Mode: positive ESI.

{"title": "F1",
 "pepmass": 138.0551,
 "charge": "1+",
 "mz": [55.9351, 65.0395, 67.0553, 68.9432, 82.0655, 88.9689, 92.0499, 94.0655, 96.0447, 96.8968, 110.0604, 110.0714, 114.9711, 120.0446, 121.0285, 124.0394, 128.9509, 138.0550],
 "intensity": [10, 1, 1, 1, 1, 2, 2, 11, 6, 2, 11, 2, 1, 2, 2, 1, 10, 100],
 "ion": ["", "C5H5+ loss of C2H3NO2", "C5H7+ loss of C2HNO2", "", "C5H8N+ loss of C2O2", "", "C6H6N+ loss of CH2O2", "C6H8N+ loss of CO2", "C5H6NO+ loss of C2H2O", "", "C6H8NO+ loss of CO", "", "", "C7H6NO+ loss of H2O", "C7H5O2+ loss of NH3", "C6H6NO2+ loss of CH2", "", "C7H8NO2+ precursor"]}
Call: Ion formula C7H8NO2+; adduct and structure open. Estimated probability 0.99. RT = 22 s

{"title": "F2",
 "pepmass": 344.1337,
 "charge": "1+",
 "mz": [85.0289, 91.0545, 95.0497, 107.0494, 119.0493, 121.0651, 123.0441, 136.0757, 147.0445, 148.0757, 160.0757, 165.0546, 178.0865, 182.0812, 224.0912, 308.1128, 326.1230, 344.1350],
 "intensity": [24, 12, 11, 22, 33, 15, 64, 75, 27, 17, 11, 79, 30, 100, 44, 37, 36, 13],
 "ion": ["C4H5O2+", "C7H7+", "C6H7O+", "C7H7O+", "C8H7O+", "C8H9O+", "C7H7O2+", "C8H10NO+", "C9H7O2+", "C9H10NO+", "C10H10NO+", "C9H9O3+", "C10H12NO2+", "C9H12NO3+", "C11H14NO4+", "C15H18NO6+ loss of 2 H2O", "C15H20NO7+ loss of H2O", "C15H22NO8+ precursor"]}
Call: Ion formula C15H22NO8+; adduct and structure open. Estimated probability 1.00. RT = 34 s

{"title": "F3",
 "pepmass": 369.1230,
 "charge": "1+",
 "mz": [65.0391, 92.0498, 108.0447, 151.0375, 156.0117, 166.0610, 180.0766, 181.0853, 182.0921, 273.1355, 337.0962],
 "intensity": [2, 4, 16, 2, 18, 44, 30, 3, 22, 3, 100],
 "ion": ["", "", "C6H6NO+", "", "C6H6NO2S+", "C7H8N3O2+", "C8H10N3O2+", "", "C8H12N3O2+", "", "C14H17N4O4S+ loss of CH4O"]}
Call: Ion C15H21N4O5S+, likely [M+H]+ of C15H20N4O5S; structure open. Likely class: Benzene and substituted derivatives. Estimated probability 0.99. RT = 323 s

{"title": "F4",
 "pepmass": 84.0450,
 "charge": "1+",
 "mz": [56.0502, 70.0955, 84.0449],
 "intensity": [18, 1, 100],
 "ion": ["C3H6N+ loss of CO", "", "C4H6NO+ precursor"]}
Call: Ion formula C4H6NO+; adduct and structure open. Estimated probability 0.99. RT = 325 s

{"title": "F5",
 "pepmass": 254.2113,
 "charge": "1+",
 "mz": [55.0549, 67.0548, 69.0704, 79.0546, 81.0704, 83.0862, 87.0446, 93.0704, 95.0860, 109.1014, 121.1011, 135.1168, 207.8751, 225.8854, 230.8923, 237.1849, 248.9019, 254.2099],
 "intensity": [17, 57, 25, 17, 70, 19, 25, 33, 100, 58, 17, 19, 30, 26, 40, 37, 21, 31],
 "ion": ["C4H7+", "C5H7+", "C5H9+", "C6H7+", "C6H9+", "C6H11+", "C4H7O2+", "C7H9+", "C7H11+", "C8H13+", "C9H13+", "C10H15+", "", "", "", "C15H25O2+ loss of NH3", "", "C15H28NO2+ precursor"]}
Call: Ion formula C15H28NO2+; adduct and structure open. Estimated probability 0.99. RT = 352 s

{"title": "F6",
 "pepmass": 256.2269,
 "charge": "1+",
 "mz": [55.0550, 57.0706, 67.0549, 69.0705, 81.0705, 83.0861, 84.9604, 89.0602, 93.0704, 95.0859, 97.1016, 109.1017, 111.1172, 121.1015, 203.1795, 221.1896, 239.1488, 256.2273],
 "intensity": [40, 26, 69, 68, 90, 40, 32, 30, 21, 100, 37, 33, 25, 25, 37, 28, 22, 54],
 "ion": ["C4H7+", "C4H9+", "C5H7+", "C5H9+", "C6H9+", "C6H11+", "", "", "C7H9+", "C7H11+", "C7H13+", "C8H13+", "C8H15+", "C9H13+", "C15H23+ loss of 2 H2O + NH3", "C15H25O+ loss of H2O + NH3", "", "C15H30NO2+ precursor"]}
Call: Ion formula C15H30NO2+; adduct and structure open. Estimated probability 1.00. RT = 368 s

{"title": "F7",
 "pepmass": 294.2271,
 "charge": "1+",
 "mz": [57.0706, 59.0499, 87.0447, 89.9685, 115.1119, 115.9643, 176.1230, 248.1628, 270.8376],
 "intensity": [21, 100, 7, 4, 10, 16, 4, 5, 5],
 "ion": ["C4H9+", "C3H7O+", "C4H7O2+", "", "C7H15O+", "", "", "", ""]}
Call: Ion C14H32NO5+, likely [M+NH4]+ of C14H28O5; structure open. Estimated probability 0.93. RT = 373 s

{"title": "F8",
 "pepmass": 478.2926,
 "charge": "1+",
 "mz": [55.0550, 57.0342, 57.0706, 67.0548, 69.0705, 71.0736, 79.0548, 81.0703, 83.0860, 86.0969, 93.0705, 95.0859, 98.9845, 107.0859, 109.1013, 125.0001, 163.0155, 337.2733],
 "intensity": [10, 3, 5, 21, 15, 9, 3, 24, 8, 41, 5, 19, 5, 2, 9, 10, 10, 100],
 "ion": ["C4H7+", "", "C4H9+", "C5H7+", "C5H9+", "", "", "C6H9+", "C6H11+", "", "C7H9+", "C7H11+", "H4O4P+", "", "C8H13+", "", "C5H8O4P+", "C21H37O3+"]}
Call: Fragments are those of a lysophosphatidylethanolamine. Mass fits LPE 18:2, C23H44NO7P, as [M+H]+. RT = 375 s

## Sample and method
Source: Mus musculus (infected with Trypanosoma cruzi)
Acquired on: Q Exactive
Study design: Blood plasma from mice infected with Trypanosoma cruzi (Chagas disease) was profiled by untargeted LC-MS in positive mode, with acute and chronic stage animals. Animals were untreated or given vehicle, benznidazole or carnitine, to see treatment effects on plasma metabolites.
Latitude and longitude as deposited: 35.19 N, 97.44 W
Method: polar C18, positive mode, Q Exactive
Health: acute Chagas disease
Treatment: untreated
Material: blood plasma
Extract: methanol (100%)
Project: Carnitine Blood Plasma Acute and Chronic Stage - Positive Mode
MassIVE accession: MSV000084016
